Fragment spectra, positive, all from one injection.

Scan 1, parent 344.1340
strong (>30%): 89.060 [C4H9O2+] 133.086 [C6H13O3+] 263.091 [C14H15O5+ loss of CH7NO3] 281.102 [C14H17O6+ loss of CH5NO2] 291.087 [C15H15O6+ loss of 2 H2O + NH3] 291.123 308.112 309.098 [C15H17O7+ loss of H2O + NH3] 309.133 326.121 327.108 [C15H19O8+ loss of NH3]
medium (5-30%): 163.076 [C10H11O2+] 173.096 [C12H13O+] 175.076 [C11H11O2+] 175.112 [C12H15O+] 189.091 [C12H13O2+] 191.094 [C11H13NO2+•] 191.107 [C12H15O2+] 201.091 [C13H13O2+] 203.107 [C13H15O2+] 217.086 [C13H13O3+] 217.123 [C14H17O2+] 219.102 [C13H15O3+] 235.098 [C13H15O4+] 245.081 [C14H13O4+ loss of CH9NO4] 245.118 246.113 [C14H16NO3+ loss of CH6O5] 249.076 [C13H13O5+ loss of C2H9NO3] 262.108 [C14H16NO4+ loss of CH6O4] 263.127 264.123 [C14H18NO4+ loss of CH4O4] 273.113 281.139 290.104 327.145 327.201
-> Ion formula C15H22NO8+; adduct and structure open. tR 3.1 min.

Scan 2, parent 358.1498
strong (>30%): 259.097 [C15H15O4+ loss of CH9NO4] 277.108 [C15H17O5+ loss of CH7NO3] 295.119 [C15H19O6+ loss of CH5NO2] 305.102 [C16H17O6+ loss of 2 H2O + NH3] 323.113 [C16H19O7+ loss of H2O + NH3] 341.125
medium (5-30%): 103.039 [C4H7O3+] 159.081 [C11H11O+] 159.117 [C12H15+] 161.096 [C11H13O+] 177.091 [C11H13O2+] 189.091 [C12H13O2+] 199.075 [C13H11O2+] 203.107 [C13H15O2+] 213.091 [C14H13O2+] 215.108 [C14H15O2+] 217.086 [C13H13O3+] 231.101 [C14H15O3+] 233.117 [C14H17O3+] 235.097 [C13H15O4+] 249.111 259.133 261.113 [C15H17O4+ loss of CH7NO4] 266.102 [C13H16NO5+ loss of C3H8O3] 277.071 [C14H13O6+ loss of C2H11NO2] 287.092 [C16H15O5+ loss of H9NO3] 287.128 295.081 [C14H15O7+ loss of C2H9NO] 305.139 322.092 322.131 323.076 323.149 340.101 340.139 [C16H22NO7+ loss of H2O] 341.086
-> Likely formula C16H20O8 ([M+NH4]+, ion C16H24NO8+). tR 3.2 min.

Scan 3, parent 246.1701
strong (>30%): 85.029 [C4H5O2+] 128.071 154.086 165.091 [C10H13O2+ loss of C2H11NO2] 183.102 [C10H15O3+ loss of C2H9NO] 204.123 [C9H18NO4+ loss of C3H6] 211.096 229.108
medium (5-30%): 82.065 83.049 [C5H7O+] 86.060 93.070 [C7H9+] 95.049 [C6H7O+] 95.086 [C7H11+] 100.076 108.081 109.065 [C7H9O+] 123.081 [C8H11O+] 125.060 [C7H9O2+] 126.091 127.075 [C7H11O2+] 137.060 137.097 [C9H13O+] 142.086 147.080 [C10H11O+ loss of C2H13NO3] 150.092 [C9H12NO+ loss of C3H12O3] 168.102 [C9H14NO2+ loss of C3H10O2] 170.082 172.097 [C8H14NO3+ loss of C4H10O] 183.066 187.098 193.086 196.097 211.061 214.109 229.071
-> Ion formula C12H24NO4+; adduct and structure open. tR 3.2 min.

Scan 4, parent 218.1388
strong (>30%): 183.102 [C10H15O3+ loss of H2O + NH3]
medium (5-30%): 99.044 [C5H7O2+] 123.080 [C8H11O+ loss of C2H9NO3] 127.075 [C7H11O2+ loss of C3H9NO2] 137.096 [C9H13O+ loss of CH7NO3] 155.107 [C9H15O2+ loss of CH5NO2] 165.091 [C10H13O2+ loss of 2 H2O + NH3]
weak (<5%): 125.060 141.091
-> Ion formula C10H20NO4+; adduct and structure open. tR 3.2 min.

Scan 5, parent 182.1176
strong (>30%): 164.107 [C10H14NO+ loss of H2O] 182.118 [C10H16NO2+ (precursor)]
medium (5-30%): 164.070
weak (<5%): 112.967 136.076
-> Likely formula C10H15NO2 ([M+H]+, ion C10H16NO2+). tR 3.1 min.

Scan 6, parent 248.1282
strong (>30%): 230.118 [C14H16NO2+ loss of H2O] 248.128 [C14H18NO3+ (precursor)]
medium (5-30%): 202.123 [C13H16NO+ loss of CH2O2]
weak (<5%): 167.070 [C9H11O3+ loss of C5H7N] 167.107 185.081 185.117 188.107 [C12H14NO+ loss of C2H4O2] 195.065 213.076 228.102 246.113
-> Ion formula C14H18NO3+; adduct and structure open. tR 3.2 min.

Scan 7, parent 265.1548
strong (>30%): 247.144 [C14H19N2O2+ loss of H2O] 265.155 [C14H21N2O3+ (precursor)]
medium (5-30%): 219.149 [C13H19N2O+ loss of CH2O2]
weak (<5%): 247.115
-> Ion formula C14H21N2O3+; adduct and structure open. tR 3.1 min.

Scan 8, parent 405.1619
strong (>30%): 286.104 [C11H16N3O6+] 405.163 [C15H25N4O9+ (precursor)]
medium (5-30%): 100.076 [C5H10NO+] 126.066 [C5H8N3O+] 146.081 [C6H12NO3+] 154.061 [C6H8N3O2+] 166.061 [C7H8N3O2+] 196.072 [C8H10N3O3+] 238.083 [C10H12N3O4+] 256.093 [C10H14N3O5+] 352.109 387.155
weak (<5%): 87.044 [C4H7O2+] 111.044 113.060 119.086 128.046 137.035 [C6H5N2O2+] 137.060 151.076 155.071 161.096 182.056 [C7H8N3O3+] 197.080 209.080 [C11H13O4+] 210.087 [C9H12N3O3+] 212.066 278.110 306.104 324.115 352.148 359.121 370.121 388.135
-> Formula C15H24N4O9 ([M+H]+), rings plus double bonds: 6. No structure assigned. tR 3.1 min.

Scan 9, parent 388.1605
strong (>30%): 243.101 [C15H15O3+] 261.112 [C15H17O4+] 271.096 [C16H15O4+] 289.107 [C16H17O5+ loss of CH9NO4] 307.082 [C15H15O7+ loss of C2H11NO2] 307.118 [C16H19O6+ loss of CH7NO3] 317.102 [C17H17O6+ loss of H9NO3] 325.092 [C15H17O8+ loss of C2H9NO] 335.076 335.113 [C17H19O7+ loss of 2 H2O + NH3] 353.086 353.124 [C17H21O8+ loss of H2O + NH3] 371.137
medium (5-30%): 173.096 [C12H13O+] 175.076 [C11H11O2+] 189.091 [C12H13O2+] 201.091 [C13H13O2+] 217.086 219.101 [C13H15O3+] 229.086 [C14H13O3+] 233.081 245.081 [C14H13O4+] 245.117 [C15H17O3+] 247.097 [C14H15O4+] 261.076 [C14H13O5+] 275.093 279.086 [C14H15O6+] 279.123 [C15H19O5+] 289.071 [C15H13O6+ loss of C2H13NO3] 289.143 293.102 [C15H17O6+ loss of C2H9NO3] 317.139 325.129 [C16H21O7+ loss of CH5NO2] 335.150 353.160 371.097
-> Likely formula C17H22O9 ([M+NH4]+, ion C17H26NO9+). tR 3.1 min.

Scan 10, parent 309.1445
strong (>30%): 291.134 [C15H19N2O4+ loss of H2O] 309.144 [C15H21N2O5+ (precursor)]
medium (5-30%): 95.049 [C6H7O+] 113.035 [C4H5N2O2+] 124.076 [C7H10NO+] 141.054 [C7H9O3+] 245.128 [C14H17N2O2+ loss of CH2O2 + H2O] 246.112 [C14H16NO3+ loss of CH5NO2] 247.144 [C14H19N2O2+ loss of CH2O3] 263.140 [C14H19N2O3+ loss of CH2O2] 273.122 274.106 291.097 292.119 [C15H18NO5+ loss of NH3]
weak (<5%): 83.049 [C5H7O+] 110.060 [C6H8NO+] 121.065 [C8H9O+] 133.101 [C10H13+] 136.076 [C8H10NO+] 139.075 [C8H11O2+] 140.071 [C7H10NO2+] 161.096 [C11H13O+] 173.096 [C12H13O+] 175.112 [C12H15O+] 176.107 [C11H14NO+] 189.091 [C12H13O2+] 202.122 [C13H16NO+] 203.106 [C13H15O2+] 218.118 [C13H16NO2+ loss of C2H5NO3] 219.113 [C12H15N2O2+ loss of C3H6O3] 220.097 [C12H14NO3+ loss of C3H7NO2] 220.133 [C13H18NO2+ loss of C2H3NO3] 230.117 [C14H16NO2+ loss of CH5NO3] 248.128 [C14H18NO3+ loss of CH3NO2] 264.124 [C14H18NO4+ loss of CH3NO] 291.169
-> Ion formula C15H21N2O5+; adduct and structure open. tR 3.1 min.

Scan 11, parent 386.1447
strong (>30%): 259.097 [C15H15O4+] 287.092 [C16H15O5+ loss of CH9NO4] 287.128 305.102 [C16H17O6+ loss of CH7NO3] 323.114 [C16H19O7+ loss of CH5NO2] 333.097 [C17H17O7+ loss of 2 H2O + NH3] 333.134 351.108 [C17H19O8+ loss of H2O + NH3] 351.145 369.116
medium (5-30%): 171.117 [C13H15+] 173.096 [C12H13O+] 175.076 [C11H11O2+] 197.096 [C14H13O+] 199.112 [C14H15O+] 213.091 [C14H13O2+] 215.107 [C14H15O2+] 217.086 [C13H13O3+] 231.102 [C14H15O3+] 241.086 [C15H13O3+] 241.123 [C16H17O2+] 243.103 [C15H15O3+] 245.081 [C14H13O4+] 245.118 [C15H17O3+] 261.112 [C15H17O4+] 269.117 273.112 [C16H17O4+] 277.108 [C15H17O5+] 305.139 315.086 [C17H15O6+ loss of H9NO3] 315.123 323.149 350.126 368.136 369.156 386.150 [C17H24NO9+ (precursor)]
-> Likely formula C17H20O9 ([M+NH4]+, ion C17H24NO9+). tR 3.1 min.

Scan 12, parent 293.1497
strong (>30%): 293.151 [C15H21N2O4+ (precursor)]
medium (5-30%): 275.104 275.139 [C15H19N2O3+ loss of H2O]
weak (<5%): 81.070 [C6H9+] 105.070 [C8H9+] 109.065 [C7H9O+] 124.076 [C7H10NO+] 136.076 [C8H10NO+] 159.080 [C11H11O+] 161.097 [C11H13O+] 173.096 [C12H13O+] 176.108 [C11H14NO+] 185.096 [C13H13O+] 187.111 201.091 [C13H13O2+ loss of C2H8N2O2] 202.087 [C12H12NO2+ loss of C3H9NO2] 202.123 [C13H16NO+ loss of C2H5NO3] 204.139 [C13H18NO+ loss of C2H3NO3] 206.118 [C12H16NO2+ loss of C3H5NO2] 208.120 229.105 230.116 231.114 231.149 [C14H19N2O+ loss of CH2O3] 232.097 [C13H14NO3+ loss of C2H7NO] 233.131 247.106 247.146 248.129 [C14H18NO3+ loss of CH3NO] 249.161 257.094 257.129 [C15H17N2O2+ loss of 2 H2O] 258.111 261.124 [C14H17N2O3+ loss of CH4O] 275.058 276.121
-> Ion formula C15H21N2O4+; adduct and structure open. tR 3.1 min.

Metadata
Source given for the study: environmental samples
Mass spectrometer: Q Exactive
Study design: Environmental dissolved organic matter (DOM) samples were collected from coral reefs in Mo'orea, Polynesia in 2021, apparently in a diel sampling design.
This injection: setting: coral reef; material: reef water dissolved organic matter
Study: Moorea2021 Diel PearlJam Recharge
